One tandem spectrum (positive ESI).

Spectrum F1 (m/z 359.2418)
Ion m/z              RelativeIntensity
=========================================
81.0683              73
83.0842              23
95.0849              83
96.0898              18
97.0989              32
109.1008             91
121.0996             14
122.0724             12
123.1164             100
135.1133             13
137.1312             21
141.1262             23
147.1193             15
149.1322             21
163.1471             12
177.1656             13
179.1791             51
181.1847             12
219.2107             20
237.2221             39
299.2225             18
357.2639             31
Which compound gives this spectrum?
C19H35O6+; most likely C19H34O6 as [M+H]+. No structure assigned. Confidence 0.92. tR 5.0 min.
Peak formulas, by exact mass: 219.2107 C16H27+ (loss of C3H8O6); 179.1791 C13H23+ (loss of C6H12O6); 163.1471 C12H19+ (loss of C7H16O6); 149.1322 C11H17+; 141.1262 C9H17O+; 137.1312 C10H17+; 123.1164 C9H15+; 122.0724 C8H10O+•; 121.0996 C9H13+; 109.1008 C8H13+; 95.0849 C7H11+; 83.0842 C6H11+

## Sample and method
Source: Homo sapiens
Acquired on: maXis
Sample: treatment: diet with more than 30 types of plants; method: maXis QTOF LC-MS
Data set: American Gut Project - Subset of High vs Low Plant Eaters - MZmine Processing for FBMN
